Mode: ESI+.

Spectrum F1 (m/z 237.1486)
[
> 107.085|3
> 119.085|3
> 121.065|3
> 121.101|4
> 131.085|3
> 135.044|3
> 135.117|4
> 145.101|5 C11H13+ (loss of C3H8O3)
> 149.060|3
> 149.132|3
> 159.117|10 C12H15+ (loss of C2H6O3)
> 161.132|2
> 163.112|4
> 175.112|4
> 177.092|3
> 177.127|19 C12H17O+ (loss of C2H4O2)
> 179.143|3
> 187.112|7 C13H15O+ (loss of CH6O2)
> 205.122|100 C13H17O2+ (loss of CH4O)
> 219.138|4
> 219.174|3
> 237.148|50 precursor
]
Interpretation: Ion C14H21O3+, likely [M+H]+ of C14H20O3; structure open. Eluted at 9.7 min.

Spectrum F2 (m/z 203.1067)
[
> 105.070|14 C8H9+ (loss of C5H6O2)
> 119.086|16 C9H11+ (loss of C4H4O2)
> 133.101|12 C10H13+ (loss of C3H2O2)
> 142.078|5
> 143.086|9 C11H11+ (loss of C2H4O2)
> 145.065|7 C10H9O+ (loss of C3H6O)
> 145.101|10 C11H13+ (loss of C2H2O2)
> 146.073|6 C10H10O+•
> 147.044|8 C9H7O2+ (loss of C4H8)
> 147.080|9 C10H11O+ (loss of C3H4O)
> 147.117|55 C11H15+ (loss of C2O2)
> 157.101|12 C12H13+ (loss of CH2O2)
> 159.117|6 C12H15+ (loss of CO2)
> 161.060|11 C10H9O2+ (loss of C3H6)
> 161.096|12 C11H13O+ (loss of C2H2O)
> 161.133|20
> 170.109|5
> 174.068|5
> 175.112|11 C12H15O+ (loss of CO)
> 185.096|8 C13H13O+ (loss of H2O)
> 185.133|14
> 203.107|100 precursor
]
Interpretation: The ion is C13H15O2+. Eluted at 9.6 min.

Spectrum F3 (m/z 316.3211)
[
> 85.101|2 C6H13+
> 88.076|15
> 106.086|29
> 298.310|1 C19H40NO+ (loss of H2O)
> 316.321|100 precursor
]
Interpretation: The ion is C19H42NO2+. Eluted at 9.6 min.

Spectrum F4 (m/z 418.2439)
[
> 83.049|4 C5H7O+
> 101.060|22 C5H9O2+
> 111.044|45 C6H7O2+
> 129.055|57 C6H9O3+
> 147.065|36 C6H11O4+
> 183.102|27 C10H15O3+
> 201.112|100 C10H17O4+
> 255.159|6 C14H23O4+ (loss of C6H13NO4)
> 311.149|3
> 325.030|1
> 329.159|10
> 347.170|2
> 383.207|2
> 401.217|26 C20H33O8+ (loss of NH3)
]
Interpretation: [M+NH4]+ of C20H32O8. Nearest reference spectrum (AA-BD)2 cylic, O=C1CCCCC(=O)OCCCCOC(=O)CCCCC(=O)OCCCCO1; the fit is partial, so an isomer is as likely. Eluted at 9.6 min.

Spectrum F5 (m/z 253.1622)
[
> 81.070|10 C6H9+ (loss of C9H16OS)
> 93.070|10 C7H9+ (loss of C8H16OS)
> 95.086|16 C7H11+ (loss of C8H14OS)
> 105.070|15 C8H9+ (loss of C7H16OS)
> 107.086|23 C8H11+ (loss of C7H14OS)
> 109.101|16 C8H13+ (loss of C7H12OS)
> 119.086|20 C9H11+ (loss of C6H14OS)
> 121.101|21 C9H13+ (loss of C6H12OS)
> 123.117|9 C9H15+ (loss of C6H10OS)
> 125.096|9 C8H13O+ (loss of C7H12S)
> 133.101|25 C10H13+ (loss of C5H12OS)
> 135.117|15 C10H15+ (loss of C5H10OS)
> 147.117|31 C11H15+ (loss of C4H10OS)
> 149.133|10 C11H17+ (loss of C4H8OS)
> 159.117|6 C12H15+ (loss of C3H10OS)
> 161.133|13 C12H17+ (loss of C3H8OS)
> 163.112|6 C11H15O+ (loss of C4H10S)
> 163.148|7 C12H19+ (loss of C3H6OS)
> 203.180|100 C15H23+ (loss of H2OS)
> 235.151|8 C15H23S+ (loss of H2O)
> 235.170|7
> 253.162|70 precursor
]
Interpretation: Tentative composition C15H25OS+. Eluted at 9.7 min.

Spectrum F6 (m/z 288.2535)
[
> 81.070|3 C6H9+
> 85.065|3
> 88.076|52 C4H10NO+
> 95.086|7 C7H11+ (loss of C9H23NO3)
> 106.086|100 C4H12NO2+ (loss of C12H22O)
> 107.085|3
> 109.101|9 C8H13+ (loss of C8H21NO3)
> 113.060|4
> 114.091|3
> 121.101|3
> 127.075|3
> 130.159|3
> 130.962|3
> 135.117|4
> 158.957|4
> 211.113|3
> 221.154|4
> 227.201|25 C14H27O2+ (loss of C2H7NO)
> 239.164|6
> 270.157|3
> 270.190|2
> 270.243|5 C16H32NO2+ (loss of H2O)
]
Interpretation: C16H33NO3, [M+H]+: Lauryl diethanolamide or an isomer (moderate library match). CCCCCCCCCCCC(=O)N(CCO)CCO Chain, branch and double-bond positions are not determined. Eluted at 9.8 min.

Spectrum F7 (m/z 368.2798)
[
> 81.070|10 C6H9+
> 93.070|6 C7H9+
> 95.086|14 C7H11+
> 107.086|9 C8H11+
> 109.101|16 C8H13+
> 119.086|9 C9H11+
> 121.101|10 C9H13+
> 135.080|6 C9H11O+
> 135.117|6 C10H15+
> 137.096|7 C9H13O+
> 154.123|100 C9H16NO+
> 165.091|10 C10H13O2+
> 172.133|75 C9H18NO2+ (loss of C12H20O2)
> 196.170|11 C12H22NO+ (loss of C9H16O3)
> 214.180|7 C12H24NO2+ (loss of C9H14O2)
> 249.185|8 C16H25O2+ (loss of C5H13NO2)
> 277.180|19
> 305.249|6
> 315.234|12
> 333.242|30 C21H33O3+ (loss of H2O + NH3)
> 350.285|34
> 351.253|17 C21H35O4+ (loss of NH3)
]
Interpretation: The ion is C21H38NO4+. Eluted at 9.6 min.

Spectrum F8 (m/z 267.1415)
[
> 81.070|11 C6H9+ (loss of C9H14O2S)
> 83.049|7 C5H7O+ (loss of C10H16OS)
> 93.070|7 C7H9+ (loss of C8H14O2S)
> 95.086|23 C7H11+ (loss of C8H12O2S)
> 107.086|16 C8H11+ (loss of C7H12O2S)
> 109.101|24 C8H13+ (loss of C7H10O2S)
> 119.086|8 C9H11+ (loss of C6H12O2S)
> 121.101|17 C9H13+ (loss of C6H10O2S)
> 123.081|9 C8H11O+ (loss of C7H12OS)
> 123.117|10 C9H15+ (loss of C6H8O2S)
> 125.042|19 C7H9S+ (loss of C8H14O2)
> 133.101|11 C10H13+ (loss of C5H10O2S)
> 135.117|11 C10H15+ (loss of C5H8O2S)
> 147.117|8 C11H15+ (loss of C4H8O2S)
> 153.073|17 C9H13S+ (loss of C6H10O2)
> 159.117|10 C12H15+ (loss of C3H8O2S)
> 163.112|17 C11H15O+ (loss of C4H8OS)
> 189.128|8 C13H17O+ (loss of C2H6OS)
> 221.136|20
> 249.130|16 C15H21OS+ (loss of H2O)
> 249.185|10
> 267.141|100 precursor
]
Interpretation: Tentative composition C15H23O2S+. Eluted at 9.7 min.

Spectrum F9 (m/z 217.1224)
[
> 95.086|13 C7H11+ (loss of C7H6O2)
> 107.086|11 C8H11+ (loss of C6H6O2)
> 109.065|10 C7H9O+ (loss of C7H8O)
> 119.086|11 C9H11+ (loss of C5H6O2)
> 131.086|14 C10H11+ (loss of C4H6O2)
> 133.101|13 C10H13+ (loss of C4H4O2)
> 143.086|12 C11H11+ (loss of C3H6O2)
> 145.101|14 C11H13+ (loss of C3H4O2)
> 147.081|9 C10H11O+ (loss of C4H6O)
> 147.117|9 C11H15+ (loss of C3H2O2)
> 157.101|25 C12H13+ (loss of C2H4O2)
> 159.117|42 C12H15+ (loss of C2H2O2)
> 160.088|28 C11H12O+•
> 161.096|25 C11H13O+ (loss of C3H4O)
> 171.117|13 C13H15+ (loss of CH2O2)
> 175.112|21 C12H15O+ (loss of C2H2O)
> 189.128|34 C13H17O+ (loss of CO)
> 189.164|11
> 199.112|18 C14H15O+ (loss of H2O)
> 199.148|17
> 202.099|9 C13H14O2+•
> 217.123|100 precursor
]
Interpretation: The ion is C14H17O2+. Eluted at 9.7 min.

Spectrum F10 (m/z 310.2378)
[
> 79.054|3
> 81.070|6 C6H9+
> 83.086|3
> 93.070|2
> 95.086|12 C7H11+
> 96.081|7 C6H10N+
> 98.096|14 C6H12N+
> 109.101|4
> 111.044|2
> 114.091|12 C6H12NO+ (loss of C12H20O2)
> 121.101|2
> 126.091|20 C7H12NO+ (loss of C11H20O2)
> 133.101|2
> 161.133|3
> 179.143|26 C12H19O+ (loss of C6H13NO2)
> 229.195|2
> 247.206|4
> 264.232|10 C17H30NO+ (loss of CH2O2)
> 275.201|7 C18H27O2+ (loss of H2O + NH3)
> 282.243|2
> 292.227|100 C18H30NO2+ (loss of H2O)
> 293.210|3
]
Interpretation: The ion is C18H32NO3+. Eluted at 9.8 min.

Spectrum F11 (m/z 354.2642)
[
> 81.070|13 C6H9+
> 93.070|8 C7H9+
> 95.049|7 C6H7O+
> 95.086|14 C7H11+
> 107.086|7 C8H11+
> 109.101|16 C8H13+
> 112.076|27 C6H10NO+
> 119.086|7 C9H11+
> 121.101|6 C9H13+
> 130.086|24 C6H12NO2+
> 137.096|6 C9H13O+
> 147.117|7 C11H15+
> 154.123|100 C9H16NO+
> 172.133|64 C9H18NO2+ (loss of C11H18O2)
> 200.165|8 C11H22NO2+ (loss of C9H14O2)
> 273.221|10 C19H29O+ (loss of CH7NO3)
> 287.201|7 C19H27O2+ (loss of CH9NO2)
> 301.217|7 C20H29O2+ (loss of 2 H2O + NH3)
> 304.228|24 C19H30NO2+ (loss of CH6O2)
> 319.226|11
> 322.238|21 C19H32NO3+ (loss of CH4O)
> 336.269|13
]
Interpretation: The ion is C20H36NO4+. Eluted at 9.8 min.

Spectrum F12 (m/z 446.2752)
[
> 81.070|61 C6H9+
> 93.070|53 C7H9+
> 95.049|48 C6H7O+
> 95.086|74 C7H11+
> 105.070|64 C8H9+
> 107.086|100 C8H11+
> 109.065|82 C7H9O+
> 109.101|61 C8H13+
> 119.086|58 C9H11+
> 121.101|84 C9H13+
> 123.081|53 C8H11O+
> 125.096|51 C8H13O+
> 131.086|58 C10H11+
> 133.101|53 C10H13+
> 145.102|48 C11H13+
> 147.117|55 C11H15+
> 149.096|92 C10H13O+
> 159.117|47 C12H15+
> 165.091|49 C10H13O2+
> 167.107|75 C10H15O2+
> 172.134|53 C9H18NO2+
> 410.257|45
]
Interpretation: The ion is C22H40NO8+. Eluted at 9.6 min.

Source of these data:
Source given for the study: environmental samples
Acquired on: Q Exactive
Study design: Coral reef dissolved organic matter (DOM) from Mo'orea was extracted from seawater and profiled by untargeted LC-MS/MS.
Method: Q Exactive LC-MS/MS, PPL extract
Material: seawater DOM (PPL extract)
Setting: coral reef, Mo'orea
Study: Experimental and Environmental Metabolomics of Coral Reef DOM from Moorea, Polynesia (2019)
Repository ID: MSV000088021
